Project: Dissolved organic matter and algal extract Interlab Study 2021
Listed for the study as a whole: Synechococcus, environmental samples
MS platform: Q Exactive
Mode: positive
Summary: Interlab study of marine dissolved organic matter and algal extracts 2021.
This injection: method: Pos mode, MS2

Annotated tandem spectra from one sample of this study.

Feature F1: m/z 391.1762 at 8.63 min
{"masses": [95.0863, 107.0863, 149.0238, 271.1337, 299.1288, 313.1444, 331.1549, 359.1505, 373.1627, 391.1751], "heights": [471, 502, 887, 450, 437, 473, 424, 436, 463, 1000], "ion": ["C7H11+", "C8H11+", "C8H5O3+", "C17H19O3+", "C18H19O4+ (loss of C3H8O3)", "C19H21O4+ (loss of C2H6O3)", "C19H23O5+ (loss of C2H4O2)", "C20H23O6+ (loss of CH4O)", "", "C21H27O7+ precursor"]}
Call: Likely formula C21H26O7 ([M+H]+, ion C21H27O7+). Estimated probability 0.85.
Possible structures for C21H26O7 [M+H]+ (probability): Salvinorin B, COC(=O)C1CC(O)C(=O)C2C1(C)CCC1C(=O)OC(c3ccoc3)CC12C, p=0.39 | C=C1CC23CC1(O)CCC2C12C=COC(O1)C(C)(C(=O)OC)C2C3C(=O)OC, p=0.07 | COC(=O)C1=CCCC2C1(C)CCC1C(=O)OC(C3=CC(O)OC3=O)CC12C, p=0.05 | not listed, p=0.49

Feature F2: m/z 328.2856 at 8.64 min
{"masses": [69.0710, 95.0864, 100.1129, 128.1440, 140.1075, 142.1596, 154.1232, 172.1337, 186.1495, 200.1654], "heights": [166, 140, 136, 1000, 107, 684, 198, 237, 640, 119], "ion": ["C5H9+", "C7H11+", "C6H14N+", "C8H18N+", "C8H14NO+", "C9H20N+", "C9H16NO+", "C9H18NO2+", "C10H20NO2+", "C11H22NO2+"]}
Call: Ion formula C19H38NO3+; adduct and structure open. Estimated probability 0.99.

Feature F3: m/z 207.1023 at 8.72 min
{"masses": [105.0707, 119.0862, 133.1017, 147.0809, 147.1172, 149.0602, 149.0966, 165.0552, 179.0710, 207.1020], "heights": [232, 402, 314, 364, 366, 432, 252, 292, 254, 1000], "ion": ["C8H9+", "C9H11+ (loss of C3H4O3)", "", "C10H11O+ (loss of C2H4O2)", "", "C9H9O2+ (loss of C3H6O)", "C10H13O+ (loss of C2H2O2)", "C9H9O3+ (loss of C3H6)", "C10H11O3+ (loss of C2H4)", "C12H15O3+ precursor"]}
Call: Ion formula C12H15O3+; adduct and structure open. Estimated probability 1.00.

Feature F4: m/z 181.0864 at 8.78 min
{"masses": [79.0552, 93.0708, 107.0863, 111.0448, 111.0812, 121.1018, 135.0810, 139.0758, 153.0915, 181.0867], "heights": [152, 402, 245, 148, 147, 185, 792, 238, 1000, 601], "ion": ["C6H7+", "C7H9+ (loss of C3H4O3)", "C8H11+ (loss of C2H2O3)", "C6H7O2+ (loss of C4H6O)", "C7H11O+ (loss of C3H2O2)", "", "C9H11O+ (loss of CH2O2)", "C8H11O2+ (loss of C2H2O)", "C9H13O2+ (loss of CO)", "C10H13O3+ precursor"]}
Call: Ion formula C10H13O3+; adduct and structure open. Estimated probability 1.00.

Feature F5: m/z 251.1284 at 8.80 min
{"masses": [95.0864, 107.0863, 125.0603, 145.1016, 173.0966, 175.0759, 177.0916, 191.1072, 219.1022, 251.1279], "heights": [138, 151, 203, 168, 186, 310, 141, 829, 1000, 344], "ion": ["C7H11+", "C8H11+", "C7H9O2+", "C11H13+", "C12H13O+ (loss of C2H6O3)", "C11H11O2+ (loss of C3H8O2)", "C11H13O2+ (loss of C3H6O2)", "C12H15O2+ (loss of C2H4O2)", "C13H15O3+ (loss of CH4O)", "C14H19O4+ precursor"]}
Call: Ion formula C14H19O4+; adduct and structure open. Estimated probability 1.00.

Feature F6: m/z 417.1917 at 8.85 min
{"masses": [57.0346, 59.0502, 81.0344, 87.0450, 109.0291, 111.0449, 115.0761, 117.0916, 125.0238, 167.0708], "heights": [109, 1000, 109, 99, 259, 135, 106, 96, 199, 153], "ion": ["C3H5O+", "C3H7O+", "C5H5O+", "C4H7O2+", "C6H5O2+", "C6H7O2+", "C6H11O2+", "C6H13O2+", "C6H5O3+", "C9H11O3+"]}
Call: Ion formula C23H29O7+; adduct and structure open. Estimated probability 1.00.

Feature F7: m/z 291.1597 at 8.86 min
{"masses": [121.1020, 157.1018, 171.1169, 189.0913, 217.1227, 231.1017, 231.1377, 245.1543, 273.1492, 291.1602], "heights": [299, 307, 304, 293, 367, 454, 459, 315, 422, 1000], "ion": ["", "C12H13+", "C13H15+", "C12H13O2+", "C14H17O2+ (loss of C3H6O2)", "C14H15O3+ (loss of C3H8O)", "C15H19O2+ (loss of C2H4O2)", "C16H21O2+ (loss of CH2O2)", "C17H21O3+ (loss of H2O)", "C17H23O4+ precursor"]}
Call: Ion formula C17H23O4+; adduct and structure open. Estimated probability 1.00.

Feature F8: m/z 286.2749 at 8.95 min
{"masses": [57.0710, 58.0662, 71.0866, 86.0610, 100.0765, 118.0869, 227.1081, 268.2642, 269.2679, 286.2750], "heights": [83, 174, 72, 170, 89, 219, 68, 471, 64, 1000], "ion": ["C4H9+", "C3H8N+", "C5H11+", "C4H8NO+", "C5H10NO+", "C5H12NO2+", "", "C17H34NO+ (loss of H2O)", "", "C17H36NO2+ precursor"]}
Call: Ion formula C17H36NO2+; adduct and structure open. Estimated probability 1.00.

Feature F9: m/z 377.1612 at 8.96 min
{"masses": [69.0345, 81.0708, 95.0863, 109.0656, 137.0603, 299.1652, 327.1598, 345.1717, 359.1487, 377.1595], "heights": [409, 1000, 423, 505, 539, 560, 438, 679, 500, 942], "ion": ["C4H5O+", "C6H9+", "C7H11+", "C7H9O+", "C8H9O2+", "C19H23O3+ (loss of CH2O4)", "", "", "C20H23O6+ (loss of H2O)", "C20H25O7+ precursor"]}
Call: Ion formula C20H25O7+; adduct and structure open. Estimated probability 1.00.

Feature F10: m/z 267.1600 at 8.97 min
{"masses": [95.0864, 97.0657, 119.0861, 123.0811, 189.1279, 193.1228, 207.1385, 217.1229, 235.1334, 267.1605], "heights": [254, 378, 259, 403, 424, 302, 1000, 467, 926, 813], "ion": ["C7H11+", "C6H9O+", "C9H11+", "", "C13H17O+ (loss of C2H6O3)", "C12H17O2+ (loss of C3H6O2)", "C13H19O2+ (loss of C2H4O2)", "C14H17O2+ (loss of CH6O2)", "C14H19O3+ (loss of CH4O)", "C15H23O4+ precursor"]}
Call: Level 3: related to the [M+H]+ ion of Methyl jasmonate, CCC=CCC1C(=O)CCC1CC(=O)OC, with +C2H2O (+42.0106 Da). Formula C15H22O4, [M+H]+. Treat the relationship as a lead only.

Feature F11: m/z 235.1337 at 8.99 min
{"masses": [119.0861, 133.1017, 147.0808, 147.1173, 161.0965, 175.0760, 175.1123, 189.1279, 217.1229, 235.1326], "heights": [344, 340, 282, 297, 263, 310, 485, 422, 338, 1000], "ion": ["C9H11+", "", "C10H11O+ (loss of C4H8O2)", "C11H15+ (loss of C3H4O3)", "C11H13O+ (loss of C3H6O2)", "C11H11O2+ (loss of C3H8O)", "C12H15O+ (loss of C2H4O2)", "C13H17O+ (loss of CH2O2)", "C14H17O2+ (loss of H2O)", "C14H19O3+ precursor"]}
Call: Ion formula C14H19O3+; adduct and structure open. Estimated probability 1.00. Co-elutes with F10, which gives this ion as a fragment: possibly formed in the source.

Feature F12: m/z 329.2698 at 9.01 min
{"masses": [69.0709, 81.0708, 83.0865, 95.0864, 97.1020, 107.0863, 121.1018, 135.1172, 219.2113, 237.2219], "heights": [679, 788, 678, 747, 474, 528, 1000, 893, 732, 518], "ion": ["C5H9+", "C6H9+", "C6H11+", "C7H11+", "C7H13+", "C8H11+", "", "C10H15+", "C16H27+", "C16H29O+ (loss of C3H8O3)"]}
Call: Lipid MG 16:1 (C19H36O4, [M+H]+); chains and positions are not fixed. Estimated probability 0.95.

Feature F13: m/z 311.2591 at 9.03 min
{"masses": [57.0710, 67.0553, 69.0709, 81.0709, 83.0865, 93.0708, 95.0864, 109.1020, 121.1018, 311.2593], "heights": [444, 406, 765, 712, 637, 382, 675, 430, 518, 1000], "ion": ["C4H9+", "C5H7+", "C5H9+", "C6H9+", "C6H11+", "C7H9+", "C7H11+", "C8H13+", "", "C19H35O3+ precursor"]}
Call: Ion formula C19H35O3+; adduct and structure open. Estimated probability 1.00.

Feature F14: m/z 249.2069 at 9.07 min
{"masses": [57.0710, 59.0503, 95.0501, 119.0862, 161.0967, 189.0915, 189.1279, 203.1440, 207.1383, 231.1384], "heights": [169, 1000, 169, 134, 141, 244, 206, 130, 157, 153], "ion": ["C4H9+", "C3H7O+", "C6H7O+", "C9H11+", "", "", "", "", "", ""]}
Call: Likely formula C13H28O4 ([M+H]+, ion C13H29O4+). Estimated probability 0.94.

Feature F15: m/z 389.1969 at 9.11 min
{"masses": [81.0709, 93.0707, 95.0863, 107.0864, 109.0655, 119.0863, 121.1018, 123.0813, 133.1018, 389.1978], "heights": [532, 470, 548, 469, 469, 559, 460, 445, 416, 1000], "ion": ["C6H9+", "C7H9+", "C7H11+", "C8H11+", "C7H9O+", "C9H11+", "", "", "", "C22H29O6+ precursor"]}
Call: Ion formula C22H29O6+; adduct and structure open. Estimated probability 1.00.

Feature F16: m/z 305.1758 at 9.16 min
{"masses": [157.1017, 173.0968, 185.0966, 203.1073, 245.1184, 245.1547, 256.2642, 259.1703, 287.1655, 305.1761], "heights": [352, 304, 356, 333, 494, 422, 357, 425, 593, 1000], "ion": ["C12H13+", "C12H13O+", "C13H13O+", "C13H15O2+", "C15H17O3+ (loss of C3H8O)", "C16H21O2+ (loss of C2H4O2)", "", "C17H23O2+ (loss of CH2O2)", "C18H23O3+ (loss of H2O)", "C18H25O4+ precursor"]}
Call: Level 3: related to the [M+H]+ ion of parthenolide, C=C1C(=O)OC2C1CCC(C)=CCCC1(C)OC21, with +C3H4O (+56.0262 Da). Ion C18H25O4+, neutral C18H24O4. The scaffold is a hypothesis.

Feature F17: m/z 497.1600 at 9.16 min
{"masses": [67.0554, 81.0709, 85.0658, 93.0708, 95.0865, 105.0706, 107.0863, 119.0861, 133.1017, 497.1559], "heights": [373, 539, 461, 889, 454, 391, 450, 452, 439, 1000], "ion": ["C5H7+", "C6H9+", "C5H9O+", "C7H9+", "C7H11+", "C8H9+", "C8H11+", "C9H11+", "", "C25H30KO8+ precursor"]}
Call: Formula only (level 4): C25H30O8, [M+K]+.

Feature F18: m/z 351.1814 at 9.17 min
{"masses": [81.0709, 95.0864, 107.0863, 109.0654, 109.1019, 119.0862, 123.0811, 133.1017, 273.1495, 351.1812], "heights": [827, 803, 829, 724, 786, 794, 834, 736, 857, 1000], "ion": ["C6H9+", "C7H11+", "C8H11+", "C7H9O+", "C8H13+", "C9H11+", "", "", "C17H21O3+ (loss of C2H6O3)", "C19H27O6+ precursor"]}
Call: Ion formula C19H27O6+; adduct and structure open. Estimated probability 0.99.

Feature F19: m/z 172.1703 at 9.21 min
{"masses": [57.0710, 59.0503, 60.0455, 67.0553, 102.0921, 109.1019, 116.1077, 130.1595, 145.1016, 172.1701], "heights": [92, 77, 46, 92, 38, 184, 195, 62, 41, 1000], "ion": ["C4H9+", "C3H7O+", "C2H6NO+", "C5H7+", "C5H12NO+ (loss of C5H10)", "C8H13+ (loss of C2H9NO)", "C6H14NO+ (loss of C4H8)", "C8H20N+ (loss of C2H2O)", "", "C10H22NO+ precursor"]}
Call: Likely formula C10H21NO ([M+H]+, ion C10H22NO+). Estimated probability 1.00.
Possible structures for C10H21NO [M+H]+ (probability): N,N-Dibutylacetamide, CCCCN(CCCC)C(C)=O, p=0.10 | not listed, p=0.90

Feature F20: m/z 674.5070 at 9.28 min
{"masses": [57.0346, 59.0503, 115.0762, 117.0917, 175.1336, 233.1751], "heights": [72, 1000, 45, 392, 121, 42], "ion": ["C3H5O+", "C3H7O+", "C6H11O2+", "C6H13O2+", "C9H19O3+", "C12H25O4+"]}
Call: C33H68O12, seen as [M+NH4]+; assigned to PPG (11), CC(O)COC(C)COC(C)COC(C)COC(C)COC(C)COC(C)COC(C)COC(C)COC(C)COC(C)CO. Estimated probability 0.91.
Possible structures for C33H68O12 [M+NH4]+ (probability): PPG (11), CC(O)COC(C)COC(C)COC(C)COC(C)COC(C)COC(C)COC(C)COC(C)COC(C)COC(C)CO, p=0.91 | not listed, p=0.09

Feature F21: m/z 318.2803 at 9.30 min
{"masses": [100.1130, 106.0871, 219.1751, 220.1784], "heights": [123, 68, 1000, 114], "ion": ["C6H14N+", "", "C15H23O+ (loss of C6H13N)", ""]}
Call: Ion formula C21H36NO+; adduct and structure open. Estimated probability 1.00.

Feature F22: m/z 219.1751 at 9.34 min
{"masses": [119.0861, 131.0862, 133.1019, 145.1017, 159.0810, 159.1174, 173.0969, 173.1331, 203.1438, 219.1750], "heights": [36, 42, 36, 56, 51, 83, 33, 42, 168, 1000], "ion": ["C9H11+", "C10H11+ (loss of C5H12O)", "", "C11H13+ (loss of C4H10O)", "", "C12H15+ (loss of C3H8O)", "", "C13H17+ (loss of C2H6O)", "C14H19O+ (loss of CH4)", "C15H23O+ precursor"]}
Call: Ion formula C15H23O+; adduct and structure open. Estimated probability 1.00.

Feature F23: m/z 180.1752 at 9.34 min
{"masses": [81.0709, 93.0707, 95.0864, 107.0863, 121.0654, 121.1018, 123.0810, 163.1122, 163.1485, 180.1751], "heights": [217, 291, 235, 431, 205, 537, 255, 159, 181, 1000], "ion": ["C6H9+ (loss of C6H13N)", "C7H9+ (loss of C5H13N)", "C7H11+ (loss of C5H11N)", "C8H11+ (loss of C4H11N)", "", "", "", "", "C12H19+ (loss of NH3)", "C12H22N+ precursor"]}
Call: Ion formula C12H22N+; adduct and structure open. Estimated probability 1.00.

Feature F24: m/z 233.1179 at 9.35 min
{"masses": [131.0861, 145.1016, 159.0809, 159.1173, 173.0966, 173.1330, 187.1122, 205.1226, 215.1077, 233.1169], "heights": [264, 496, 280, 448, 602, 467, 347, 289, 283, 1000], "ion": ["C10H11+", "C11H13+ (loss of C3H4O3)", "C11H11O+ (loss of C3H6O2)", "C12H15+ (loss of C2H2O3)", "C12H13O+ (loss of C2H4O2)", "", "C13H15O+ (loss of CH2O2)", "C13H17O2+ (loss of CO)", "C14H15O2+ (loss of H2O)", "C14H17O3+ precursor"]}
Call: Ion formula C14H17O3+; adduct and structure open. Estimated probability 1.00.

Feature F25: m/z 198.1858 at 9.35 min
{"masses": [57.0710, 83.0865, 102.0922, 119.0862, 158.1545, 163.1486, 198.1859], "heights": [55, 56, 138, 40, 1000, 41, 146], "ion": ["C4H9+", "C6H11+", "", "", "C9H20NO+ (loss of C3H4)", "C12H19+ (loss of H2O + NH3)", "C12H24NO+ precursor"]}
Call: Ion formula C12H24NO+; adduct and structure open. Estimated probability 1.00.

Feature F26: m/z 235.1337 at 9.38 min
{"masses": [105.0707, 119.0862, 133.1017, 147.1174, 161.0966, 175.0760, 175.1123, 189.1281, 217.1231, 235.1324], "heights": [307, 448, 471, 379, 326, 385, 573, 320, 342, 1000], "ion": ["C8H9+", "C9H11+", "", "C11H15+ (loss of C3H4O3)", "C11H13O+ (loss of C3H6O2)", "C11H11O2+ (loss of C3H8O)", "C12H15O+ (loss of C2H4O2)", "C13H17O+ (loss of CH2O2)", "C14H17O2+ (loss of H2O)", "C14H19O3+ precursor"]}
Call: Ion formula C14H19O3+; adduct and structure open. Estimated probability 1.00.

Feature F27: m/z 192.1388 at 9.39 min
{"masses": [91.0549, 100.0765, 105.0706, 119.0498, 119.0860, 120.0530, 133.1016, 147.1172, 175.1122, 192.1387], "heights": [58, 71, 61, 1000, 63, 65, 96, 74, 62, 786], "ion": ["C7H7+", "C5H10NO+ (loss of C7H8)", "", "C8H7O+ (loss of C4H11N)", "", "", "", "", "", "C12H18NO+ precursor"]}
Call: [M+H]+ of C12H17NO. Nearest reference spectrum DEET, CCN(CC)C(=O)c1cccc(C)c1; the fit is partial, so an isomer is as likely.

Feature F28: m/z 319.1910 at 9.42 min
{"masses": [95.0864, 100.1130, 133.1017, 171.1173, 199.1124, 219.1750, 220.1784, 259.1337, 301.1805, 319.1909], "heights": [81, 130, 76, 83, 89, 1000, 323, 116, 81, 192], "ion": ["C7H11+", "", "", "C13H15+", "C14H15O+", "C15H23O+", "", "C16H19O3+ (loss of C3H8O)", "C19H25O3+ (loss of H2O)", "C19H27O4+ precursor"]}
Call: Ion formula C19H27O4+; adduct and structure open. Estimated probability 0.99.

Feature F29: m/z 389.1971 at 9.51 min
{"masses": [93.0707, 95.0864, 107.0864, 109.0656, 109.1021, 121.1016, 145.1017, 289.1453, 329.1761, 389.1971], "heights": [565, 595, 612, 567, 547, 535, 504, 717, 576, 1000], "ion": ["C7H9+", "C7H11+", "C8H11+", "C7H9O+", "C8H13+", "", "C11H13+", "C17H21O4+", "C20H25O4+ (loss of C2H4O2)", "C22H29O6+ precursor"]}
Call: Ion formula C22H29O6+; adduct and structure open. Estimated probability 1.00.

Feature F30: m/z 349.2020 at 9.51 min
{"masses": [95.0864, 107.0863, 109.0655, 119.0862, 121.1018, 123.0810, 229.1232, 243.1388, 289.1447, 349.2017], "heights": [675, 679, 647, 689, 698, 846, 720, 670, 752, 1000], "ion": ["C7H11+", "C8H11+", "C7H9O+", "C9H11+", "", "", "C15H17O2+", "C16H19O2+", "C17H21O4+ (loss of C3H8O)", "C20H29O5+ precursor"]}
Call: Ion formula C20H29O5+; adduct and structure open. Estimated probability 1.00.

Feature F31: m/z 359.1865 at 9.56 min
{"masses": [59.0503, 81.0708, 95.0863, 97.0656, 109.1019, 119.0862, 121.1019, 281.1547, 299.1653, 359.1874], "heights": [705, 489, 370, 379, 381, 400, 368, 393, 574, 1000], "ion": ["C3H7O+", "C6H9+", "C7H11+", "C6H9O+", "C8H13+", "C9H11+", "", "C19H21O2+ (loss of C2H6O3)", "C19H23O3+ (loss of C2H4O2)", "C21H27O5+ precursor"]}
Call: Ion formula C21H27O5+; adduct and structure open. Estimated probability 0.99.

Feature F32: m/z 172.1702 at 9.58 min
{"masses": [57.0709, 60.0455, 67.0553, 74.0974, 109.1018, 116.1076, 130.1594, 131.0859, 145.1016, 172.1699], "heights": [39, 58, 102, 42, 178, 172, 132, 33, 45, 1000], "ion": ["C4H9+", "C2H6NO+", "C5H7+", "C4H12N+ (loss of C6H10O)", "C8H13+ (loss of C2H9NO)", "C6H14NO+ (loss of C4H8)", "C8H20N+ (loss of C2H2O)", "", "", "C10H22NO+ precursor"]}
Call: Likely formula C10H21NO ([M+H]+, ion C10H22NO+). Estimated probability 1.00.
Possible structures for C10H21NO [M+H]+ (probability): N,N-Dibutylacetamide, CCCCN(CCCC)C(C)=O, p=0.10 | not listed, p=0.90

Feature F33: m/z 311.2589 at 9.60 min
{"masses": [67.0553, 69.0709, 81.0709, 83.0865, 95.0864, 97.1020, 107.0863, 109.1019, 121.1017, 311.2589], "heights": [333, 591, 524, 482, 537, 329, 317, 379, 385, 1000], "ion": ["C5H7+", "C5H9+", "C6H9+", "C6H11+", "C7H11+", "C7H13+", "C8H11+", "C8H13+", "", "C19H35O3+ precursor"]}
Call: Ion formula C19H35O3+; adduct and structure open. Likely class: Glycerolipids. Estimated probability 1.00.

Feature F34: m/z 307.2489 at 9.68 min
{"masses": [57.0710, 59.0502, 71.0865, 89.0606, 95.0863, 115.1123, 117.0916, 121.0289, 133.0864, 173.1541], "heights": [217, 1000, 96, 218, 53, 88, 58, 71, 64, 54], "ion": ["C4H9+", "C3H7O+", "C5H11+", "C4H9O2+", "C7H11+", "C7H15O+", "C6H13O2+", "", "", "C10H21O2+"]}
Call: Likely formula C16H34O5 ([M+H]+, ion C16H35O5+). Likely class: Organooxygen compounds. Estimated probability 0.98.
Possible structures for C16H34O5 [M+H]+ (probability): 3-[3-[3-(3-butoxypropoxy)propoxy]propoxy]propan-1-ol, CCCCOCCCOCCCOCCCOCCCO, p=0.23 | CCCCOCC(C)OCC(C)OCC(C)OCC(C)O, p=0.14 | not listed, p=0.63

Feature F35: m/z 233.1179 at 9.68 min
{"masses": [131.0860, 145.1016, 159.1173, 173.0966, 173.1329, 187.1121, 191.1071, 193.1230, 215.1078, 233.1166], "heights": [356, 570, 577, 650, 562, 314, 548, 402, 301, 1000], "ion": ["C10H11+", "C11H13+ (loss of C3H4O3)", "C12H15+ (loss of C2H2O3)", "C12H13O+ (loss of C2H4O2)", "", "C13H15O+ (loss of CH2O2)", "C12H15O2+ (loss of C2H2O)", "", "C14H15O2+ (loss of H2O)", "C14H17O3+ precursor"]}
Call: Ion formula C14H17O3+; adduct and structure open. Estimated probability 1.00.

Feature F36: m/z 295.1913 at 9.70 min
{"masses": [57.0710, 85.0293, 95.0864, 109.1019, 121.1018, 123.0811, 175.1123, 196.2066, 221.1171, 295.1917], "heights": [702, 819, 538, 533, 482, 491, 569, 508, 1000, 532], "ion": ["C4H9+", "C4H5O2+", "C7H11+", "C8H13+", "", "", "C12H15O+", "", "C13H17O3+ (loss of C4H10O)", "C17H27O4+ precursor"]}
Call: Ion formula C17H27O4+; adduct and structure open. Estimated probability 1.00.

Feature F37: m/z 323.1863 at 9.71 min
{"masses": [57.0710, 81.0708, 95.0864, 107.0863, 109.0655, 109.1020, 119.0861, 121.1019, 123.0810, 323.1860], "heights": [725, 970, 554, 511, 1000, 512, 492, 570, 704, 825], "ion": ["C4H9+", "C6H9+", "C7H11+", "C8H11+", "C7H9O+", "C8H13+", "C9H11+", "", "", "C18H27O5+ precursor"]}
Call: Likely formula C18H26O5 ([M+H]+, ion C18H27O5+). Estimated probability 0.83.

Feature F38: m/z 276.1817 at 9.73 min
{"masses": [95.0864, 107.0862, 119.0863, 121.1018, 149.0966, 167.1072, 195.1021, 213.1125, 217.1229, 227.1281], "heights": [183, 194, 149, 263, 278, 1000, 439, 507, 210, 354], "ion": ["C7H11+", "C8H11+", "C9H11+", "", "C10H13O+", "C10H15O2+", "C11H15O3+ (loss of C2H11NO2)", "C11H17O4+ (loss of C2H9NO)", "", "C12H19O4+ (loss of CH7NO)"]}
Call: Likely formula C13H22O5 ([M+NH4]+, ion C13H26NO5+). Estimated probability 1.00.
